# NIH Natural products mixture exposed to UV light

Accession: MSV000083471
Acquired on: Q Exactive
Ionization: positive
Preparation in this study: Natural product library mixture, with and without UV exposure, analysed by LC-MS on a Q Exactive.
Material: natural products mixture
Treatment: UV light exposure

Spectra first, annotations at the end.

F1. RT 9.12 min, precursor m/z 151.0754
91.054 25 C7H7+
95.049 6 C6H7O+
106.041 2
121.065 99 C8H9O+
123.044 9 C7H7O2+
123.080 2
128.019 2
139.075 28
149.071 3
151.075 100
F2. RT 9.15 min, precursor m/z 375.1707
107.060 42 C6H7N2+
109.076 32 C6H9N2+
110.060 8 C6H8NO+
119.060 7 C7H7N2+
135.091 45 C8H11N2+
145.076 6 C9H9N2+
163.087 100 C9H11N2O+
164.094 14 C9H12N2O+•
193.919 5
239.107 20 C16H15O2+
239.129 5
340.095 5
357.159 8 C23H21N2O2+
372.142 5
375.170 60 C23H23N2O3+ precursor
F3. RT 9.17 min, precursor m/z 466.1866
91.054 63
95.086 11
106.065 14 C7H8N+
118.065 35 C8H8N+
135.044 17 C8H7O2+
146.060 51 C9H8NO+
147.044 18 C9H7O2+
164.070 5 C9H10NO2+
203.069 6 C12H11O3+
218.786 5
219.065 79 C12H11O4+
231.065 14 C13H11O4+
259.061 34 C14H11O5+
287.129 7
364.118 7 C21H18NO5+
410.124 100 C22H20NO7+
420.216 17
466.185 21 C26H28NO7+ precursor
F4. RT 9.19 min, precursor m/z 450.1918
62.911 4
84.925 5
120.081 78 C8H10N+ phenylalanine immonium
131.113 5
146.096 32 C10H12N+
185.096 11 C13H13O+
192.102 5 C11H14NO2+
215.104 5
229.122 16 C15H17O2+
231.102 27 C14H15O3+ from *Oc1ccc2c3c(c(=O)oc2c1C)CCCC3
253.055 5
257.117 100 C16H17O3+ from *C(C)Oc1ccc2c3c(c(=O)oc2c1C)CCCC3
404.190 10
441.061 6
446.666 6
450.190 17 C26H28NO6+ precursor
F5. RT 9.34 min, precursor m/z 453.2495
85.065 3
102.091 2
144.081 11 C10H10N+
185.107 3 C12H13N2+
240.113 27 C14H14N3O+
254.128 3 C15H16N3O+
256.108 70 C14H14N3O2+
268.108 5 C15H14N3O2+
282.124 3 C16H16N3O2+
286.118 6 C15H16N3O3+
296.176 6 C18H22N3O+
324.171 100 C19H22N3O2+
352.167 2
453.250 15 C25H33N4O4+ precursor
F6. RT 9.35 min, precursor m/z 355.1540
147.044 4 C9H7O2+
163.039 7 C9H7O3+
181.049 17 C9H9O4+
185.059 3
217.086 100 C13H13O3+
235.096 13 C13H15O4+
283.097 6 C17H15O4+
337.143 23 C21H21O4+
355.156 3 C21H23O5+ precursor
F7. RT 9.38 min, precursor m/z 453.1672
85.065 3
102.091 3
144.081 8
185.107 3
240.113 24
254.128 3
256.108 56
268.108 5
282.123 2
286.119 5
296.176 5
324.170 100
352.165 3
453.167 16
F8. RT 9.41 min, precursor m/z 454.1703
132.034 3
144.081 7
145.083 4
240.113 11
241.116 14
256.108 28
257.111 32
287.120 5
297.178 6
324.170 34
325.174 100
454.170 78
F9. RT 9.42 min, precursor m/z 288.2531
57.070 3 C4H9+
70.065 10 C4H8N+
71.086 2 C5H11+
88.076 64 C4H10NO+
106.086 100 C4H12NO2+
227.201 26 C14H27O2+
270.242 4 C16H32NO2+
288.253 14 C16H34NO3+ precursor
F10. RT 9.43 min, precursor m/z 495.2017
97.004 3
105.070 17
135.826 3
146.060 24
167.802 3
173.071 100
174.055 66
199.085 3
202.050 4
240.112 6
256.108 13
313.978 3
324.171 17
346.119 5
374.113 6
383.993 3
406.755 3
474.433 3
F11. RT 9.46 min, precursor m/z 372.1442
83.049 3
124.076 42 C7H10NO+
136.076 100 C8H10NO+
153.018 27 C7H5O4+
164.070 20 C9H10NO2+
165.018 9 C8H5O4+
171.029 7 C7H7O5+
179.034 3 C9H7O4+
179.069 3 C10H11O3+
193.013 17 C9H5O5+
209.081 75 C11H13O4+
221.081 82 C12H13O4+
249.076 44 C13H13O5+
298.071 5 C16H12NO5+
316.081 11 C16H14NO6+
336.122 4
354.134 4
372.145 25 C20H22NO6+ precursor
F12. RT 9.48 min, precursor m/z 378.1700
91.054 22 C7H7+
105.070 6 C8H9+
134.096 8 C9H12N+
162.091 2
217.086 100 C13H13O3+
378.170 46 C23H24NO4+ precursor
F13. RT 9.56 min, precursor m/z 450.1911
56.063 3
80.104 4
83.013 5 C4H3O2+
120.081 72 C8H10N+ phenylalanine immonium
135.015 4
146.097 32 C10H12N+
147.044 5
166.087 7 C9H12NO2+ from *NC(Cc1ccccc1)C(=O)O
174.091 4 C11H12NO+
185.096 13 C13H13O+
214.099 5
229.122 17 C15H17O2+
231.101 31 C14H15O3+ from *Oc1ccc2c3c(c(=O)oc2c1C)CCCC3
257.117 100 C16H17O3+ from *C(C)Oc1ccc2c3c(c(=O)oc2c1C)CCCC3
404.182 8
450.192 14 C26H28NO6+ precursor
F14. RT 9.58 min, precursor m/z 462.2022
67.054 4 C5H7+
85.065 9 C5H9O+
141.185 2
200.148 2
300.088 2
301.096 6 C19H13N2O2+
302.105 67 C19H14N2O2+•
318.100 7 C19H14N2O3+•
333.123 53 C20H17N2O3+
351.134 61 C20H19N2O4+
351.178 2
360.134 7 C21H18N3O3+
379.129 23 C21H19N2O5+
387.152 2
412.077 2
421.450 2
444.190 4
462.202 100 C26H28N3O5+ precursor
F15. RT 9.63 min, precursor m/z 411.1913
70.065 7
106.065 12 C7H8N+
120.081 12 C8H10N+
132.081 24 C9H10N+
160.076 32 C10H10NO+
160.099 36 C10H12N2+•
161.107 59 C10H13N2+
163.123 69 C10H15N2+
175.123 16 C11H15N2+
193.013 17 C9H5O5+
203.117 19 C12H15N2O+
209.081 6 C11H13O4+
221.081 36 C12H13O4+
249.075 43 C13H13O5+
303.750 6
355.130 26 C19H19N2O5+
393.182 11
411.191 100 C23H27N2O5+ precursor
F16. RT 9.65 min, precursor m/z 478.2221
56.050 12
84.922 4
95.085 15 C7H11+
112.112 14 C7H14N+
138.128 11 C9H16N+
140.107 38 C8H14NO+
167.131 34
194.117 19 C11H16NO2+
265.084 8
267.102 62 C17H15O3+
293.116 66 C19H17O3+
308.179 5
321.111 9 C20H17O4+
326.081 5
338.137 15
432.217 100 C27H30NO4+
460.204 7
F17. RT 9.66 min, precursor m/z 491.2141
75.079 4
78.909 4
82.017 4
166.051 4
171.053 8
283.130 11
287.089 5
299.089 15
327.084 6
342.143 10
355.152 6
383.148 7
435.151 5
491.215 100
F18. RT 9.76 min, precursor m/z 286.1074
79.054 3 C6H7+ from *c1ccccc1
91.054 13 C7H7+ benzyl/tropylium
95.049 2 C6H7O+
105.033 100 C7H5O+ benzoyl
119.049 4 C8H7O+
122.060 42 C7H8NO+ from *NC(=O)c1ccccc1
F19. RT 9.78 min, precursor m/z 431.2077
105.070 100 C8H9+
254.129 14 C15H16N3O+
256.109 7 C14H14N3O2+
280.107 4 C16H14N3O2+
282.123 22 C16H16N3O2+
310.119 4
386.187 11 C24H24N3O2+
F20. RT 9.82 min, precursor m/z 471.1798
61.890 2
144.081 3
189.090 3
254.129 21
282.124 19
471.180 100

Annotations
F1 (151.0754): Ion formula C9H11O2+; adduct and structure open.
F2 (375.1707): Ion C23H23N2O3+, likely [M+H]+ of C23H22N2O3; structure open.
F3 (466.1866): [M+H]+ of C26H27NO7; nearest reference Cc1c(C)c2c(OCC(=O)NC(C(=O)O)c3ccccc3)cc3c(c2oc1=O)CCC(C)(C)O3, or a close isomer. Compound class: Coumarins and derivatives.
F4 (450.1918): Level 2: C26H27NO6 | [M+H]+ | C1CCc2c(c(=O)oc3c(C)c(OC(C)C(=O)NC(Cc4ccccc4)C(=O)O)ccc23)C1. (Organic acids and derivatives / Carboxylic acids and derivatives)
F5 (453.2495): [M+H]+ of C25H32N4O4; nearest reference C1CCOC1CNC(=O)C(CC(C)C)N1C(=O)N2CCc3c([nH]c4ccccc34)C2(C)C1=O, or a close isomer. Belongs to Carboxylic acids and derivatives.
F6 (355.1540): Ion formula C21H23O5+; adduct and structure open. Confidence 1.00.
F7 (453.1672): Unassigned.
F8 (454.1703): Unassigned.
F9 (288.2531): Putatively Lauryl diethanolamide (C16H33NO3, [M+H]+): CCCCCCCCCCCC(=O)N(CCO)CCO Chain isomers are possible. (Fatty Acyls)
F10 (495.2017): No annotation.
F11 (372.1442): Level 3: C20H21NO6 | [M+H]+ | COc1cccc(NC(=O)COc2cc(O)c3c(c2)OC(C)(C)CC3=O)c1 or isomer Ambiguous: COc1ccc(NC(=O)COc2cc(O)c3c(c2)OC(C)(C)CC3=O)cc1 fits too. Class: Benzopyrans.
F12 (378.1700): Tentative composition C23H24NO4+. Confidence 0.86.
F13 (450.1911): Level 2: C26H27NO6 | [M+H]+ | Cc1c(OC(C)C(=O)NC(Cc2ccccc2)C(=O)O)ccc2c3c(c(=O)oc12)CCCC3. (Organic acids and derivatives / Carboxylic acids and derivatives)
F14 (462.2022): Ion formula C26H28N3O5+; adduct and structure open. Likely class: Harmala alkaloids.
F15 (411.1913): Level 3: C23H26N2O5 | [M+H]+ | CC1(C)CC(=O)c2c(O)cc(OCC(=O)N3CCN(c4ccccc4)CC3)cc2O1 or isomer. Compound class: Organoheterocyclic compounds > Diazinanes.
F16 (478.2221): Tentative: 4-[[[(2S)-2-(6-ethyl-2-oxo-4-phenylchromen-7-yl)oxypropanoyl]amino]methyl]cyclohexane-1-carboxylic acid (C28H31NO6, [M+H]+), CCc1cc2c(-c3ccccc3)cc(=O)oc2cc1OC(C)C(=O)NCC1CCC(C(=O)O)CC1, or a close isomer. Class: Phenylpropanoids and polyketides > Neoflavonoids.
F17 (491.2141): Unknown.
F18 (286.1074): [M+H]+ of N-Benzoyl-(2R,3S)-3-phenylisoserine (C16H15NO4); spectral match. O=C(NC(c1ccccc1)C(O)C(=O)O)c1ccccc1. Class: Benzenoids > Benzene and substituted derivatives.
F19 (431.2077): [M+H]+ of C25H26N4O3; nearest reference Cc1ccc(CNC(=O)C(C)N2C(=O)N3CCc4c([nH]c5ccccc45)C3(C)C2=O)cc1, or a close isomer. Belongs to Organic acids and derivatives > Carboxylic acids and derivatives.
F20 (471.1798): Unassigned.
